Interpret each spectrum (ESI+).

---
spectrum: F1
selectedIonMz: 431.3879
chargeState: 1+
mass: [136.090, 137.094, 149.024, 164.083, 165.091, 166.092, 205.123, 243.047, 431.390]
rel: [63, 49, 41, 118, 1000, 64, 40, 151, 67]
ann: [null, null, null, "C10H12O2+•", "C10H13O2+", null, "C13H17O2+", null, "C29H51O2+ precursor"]
-> alpha-Tocopherol, Cc1c(C)c2c(c(C)c1O)CCC(C)(CCCC(C)CCCC(C)CCCC(C)C)O2 or a close isomer (C29H50O2, [M+H]+). Class: Prenol lipids. Confidence 0.93. Retention 0.7 min.

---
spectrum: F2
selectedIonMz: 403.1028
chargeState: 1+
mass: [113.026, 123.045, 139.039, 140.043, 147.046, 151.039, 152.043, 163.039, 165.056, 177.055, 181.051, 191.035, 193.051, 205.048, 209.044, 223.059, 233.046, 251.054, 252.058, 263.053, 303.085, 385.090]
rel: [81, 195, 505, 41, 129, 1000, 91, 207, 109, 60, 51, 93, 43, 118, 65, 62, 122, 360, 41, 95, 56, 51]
ann: [null, "C7H7O2+", "C7H7O3+", null, null, "C8H7O3+", null, "C9H7O3+", null, "C10H9O3+", null, "C10H7O4+", "C10H9O4+", null, "C10H9O5+", null, "C12H9O5+", null, null, null, null, null]
-> Likely formula C20H18O9 ([M+H]+, ion C20H19O9+). Confidence 0.96. Retention 3.4 min.
Structure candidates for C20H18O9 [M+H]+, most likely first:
O=C1COC(Cc2c(O)cc(O)c3c2OC(c2ccc(O)c(O)c2)C(O)C3)=C1O (15%)
O=C1COC(Cc2c(O)cc3c(c2O)CC(O)C(c2ccc(O)c(O)c2)O3)=C1O (10%)
not listed (75%)

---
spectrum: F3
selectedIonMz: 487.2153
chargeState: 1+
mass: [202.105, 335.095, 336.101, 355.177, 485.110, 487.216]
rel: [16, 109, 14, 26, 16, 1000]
ann: [null, "C11H20NaO10+", null, "C18H27O7+", null, "C21H36NaO11+ precursor"]
-> Likely formula C21H36O11 ([M+Na]+, ion C21H36NaO11+). Confidence 0.96. Retention 3.9 min.

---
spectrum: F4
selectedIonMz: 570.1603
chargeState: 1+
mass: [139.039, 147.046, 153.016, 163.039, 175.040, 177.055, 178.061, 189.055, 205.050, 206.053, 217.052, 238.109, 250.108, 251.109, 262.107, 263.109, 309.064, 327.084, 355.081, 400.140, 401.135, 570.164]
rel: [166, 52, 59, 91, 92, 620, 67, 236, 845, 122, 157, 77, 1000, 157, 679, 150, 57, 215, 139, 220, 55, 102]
ann: ["C7H7O3+", null, null, "C9H7O3+", null, "C10H9O3+", null, "C11H9O3+", "C11H9O4+", null, null, "C12H16NO4+", "C13H16NO4+", null, "C14H16NO4+", null, null, null, null, "C21H22NO7+", null, "C28H28NO12+ precursor"]
-> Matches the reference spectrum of Purines V-VIII gallate. Formula C28H27NO12, ion [M+H]+, structure CCN1C(=O)CCC1c1c(O)cc(O)c2c1OC(c1cc(O)c(O)c(O)c1)C(OC(=O)c1cc(O)c(O)c(O)c1)C2. Retention 3.8 min.

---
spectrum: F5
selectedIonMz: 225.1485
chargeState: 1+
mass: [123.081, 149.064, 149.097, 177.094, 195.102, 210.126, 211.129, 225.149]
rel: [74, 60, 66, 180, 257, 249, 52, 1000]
ann: ["C8H11O+", null, "C10H13O+ (loss of C3H8O2)", null, "C11H15O3+ (loss of C2H6)", "C12H18O3+•", null, "C13H21O3+ precursor"]
-> Likely formula C13H20O3 ([M+H]+, ion C13H21O3+). Confidence 0.98. Retention 5.5 min.

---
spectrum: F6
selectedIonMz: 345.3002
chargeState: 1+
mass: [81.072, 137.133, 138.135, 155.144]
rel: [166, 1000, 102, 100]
ann: [null, "C10H17+", null, "C10H19O+"]
-> The ion is C20H41O4+. Confidence 1.00. Retention 3.6 min.
Structure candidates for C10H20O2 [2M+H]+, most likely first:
Terpin, CC1(O)CCC(C(C)(C)O)CC1 (26%)
P-Menthane-3,8-diol, CC1CCC(C(C)(C)O)C(O)C1 (20%)
1-hydroxymenthol, CC(C)C1CCC(C)(O)CC1O (6%)
5-(2-hydroxypropan-2-yl)-2-methylcyclohexan-1-ol, CC1CCC(C(C)(C)O)CC1O (6%)
hydroxymenthol, CC(C)C1CC(O)C(C)CC1O (6%)
not listed (36%)

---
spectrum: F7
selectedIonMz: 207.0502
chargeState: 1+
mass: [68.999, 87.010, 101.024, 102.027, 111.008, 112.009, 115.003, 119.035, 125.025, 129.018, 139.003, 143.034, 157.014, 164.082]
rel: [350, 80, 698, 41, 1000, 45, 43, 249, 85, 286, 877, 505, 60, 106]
ann: [null, null, "C4H5O3+", null, "C5H3O3+ (loss of C2H8O4)", null, "C4H3O4+ (loss of C3H8O3)", "C4H7O4+ (loss of C3H4O3)", null, "C5H5O4+ (loss of C2H6O3)", null, "C6H7O4+ (loss of CH2O2 + H2O)", "C6H5O5+ (loss of CH6O2)", null]
-> Likely formula C7H10O7 ([M+H]+, ion C7H11O7+). Class: Carboxylic acids and derivatives. Confidence 1.00. Retention 0.5 min.
Structure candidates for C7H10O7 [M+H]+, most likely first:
2-hydroxy-2-(2-methoxy-2-oxoethyl)butanedioic acid, COC(=O)CC(O)(CC(=O)O)C(=O)O (37%)
3-Hydroxy-3-(methoxycarbonyl)pentanedioic acid, COC(=O)C(O)(CC(=O)O)CC(=O)O (6%)
not listed (57%)

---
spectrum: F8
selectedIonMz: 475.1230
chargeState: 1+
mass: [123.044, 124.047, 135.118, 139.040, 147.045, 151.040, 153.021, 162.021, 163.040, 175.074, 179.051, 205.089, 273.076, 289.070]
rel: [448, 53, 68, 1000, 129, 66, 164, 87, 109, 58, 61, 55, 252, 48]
ann: ["C7H7O2+", null, "C10H15+", "C7H7O3+", "C9H7O2+", "C8H7O3+", null, null, "C9H7O3+", null, null, null, "C15H13O5+", null]
-> The ion is C23H23O11+. Class: Flavonoids. Confidence 0.95. Retention 3.3 min.

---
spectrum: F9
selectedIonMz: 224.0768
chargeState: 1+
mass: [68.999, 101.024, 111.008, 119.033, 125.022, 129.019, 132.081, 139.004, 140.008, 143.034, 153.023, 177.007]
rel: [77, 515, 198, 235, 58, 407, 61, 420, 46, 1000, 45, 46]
ann: [null, "C4H5O3+", "C5H3O3+", "C4H7O4+", null, "C5H5O4+ (loss of C2H9NO3)", null, null, null, "C6H7O4+ (loss of CH7NO3)", null, null]
-> Likely formula C7H10O7 ([M+NH4]+, ion C7H14NO7+). Class: Carboxylic acids and derivatives. Confidence 0.99. Retention 0.5 min.
Structure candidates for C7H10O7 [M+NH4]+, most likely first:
3-Hydroxy-3-(methoxycarbonyl)pentanedioic acid, COC(=O)C(O)(CC(=O)O)CC(=O)O (27%)
2-hydroxy-2-(2-methoxy-2-oxoethyl)butanedioic acid, COC(=O)CC(O)(CC(=O)O)C(=O)O (7%)
not listed (66%)

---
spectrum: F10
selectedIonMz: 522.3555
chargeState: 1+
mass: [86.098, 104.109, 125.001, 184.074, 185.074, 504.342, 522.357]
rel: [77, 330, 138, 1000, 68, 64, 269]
ann: [null, null, "C2H6O4P+", "C5H15NO4P+", null, null, "C26H53NO7P+ precursor"]
-> Lipid LPC 18:1 (C26H52NO7P, [M+H]+), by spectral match. Retention 7.2 min.

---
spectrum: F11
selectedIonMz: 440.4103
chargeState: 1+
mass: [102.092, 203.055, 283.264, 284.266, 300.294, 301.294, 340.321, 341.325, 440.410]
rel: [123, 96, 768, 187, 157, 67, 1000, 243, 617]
ann: ["C5H12NO+", null, "C18H35O2+", null, null, null, "C21H42NO2+", null, "C27H54NO3+ precursor"]
-> Likely formula C27H53NO3 ([M+H]+, ion C27H54NO3+). Class: Fatty Acyls. Confidence 0.97. Retention 7.8 min.
Structure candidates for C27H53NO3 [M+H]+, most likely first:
CCCCCCCCCCCCCCCC(=O)OCCN1C(C)(C)CC(O)CC1(C)C (in silico) (21%)
not listed (79%)

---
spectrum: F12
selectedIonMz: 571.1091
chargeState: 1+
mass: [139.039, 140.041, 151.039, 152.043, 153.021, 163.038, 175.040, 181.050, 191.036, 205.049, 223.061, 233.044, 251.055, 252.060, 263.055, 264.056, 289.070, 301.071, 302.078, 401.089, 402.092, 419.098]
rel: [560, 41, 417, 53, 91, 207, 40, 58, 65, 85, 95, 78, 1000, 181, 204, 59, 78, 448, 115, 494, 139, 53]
ann: ["C7H7O3+", null, "C8H7O3+", null, null, "C9H7O3+", "C10H7O3+", "C9H9O4+", null, null, "C11H11O5+", null, "C12H11O6+", null, "C13H11O6+", null, null, "C16H13O6+", null, null, null, "C20H19O10+"]
-> Likely formula C27H22O14 ([M+H]+, ion C27H23O14+). Class: Flavonoids. Confidence 0.97. Retention 3.4 min.

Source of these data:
Source given for the study: food metagenome
Acquired on: maXis
Method: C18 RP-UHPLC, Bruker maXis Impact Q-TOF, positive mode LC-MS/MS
Extract: ethanol
Material: food and beverage
Study: Global Foodomics dataset 3500
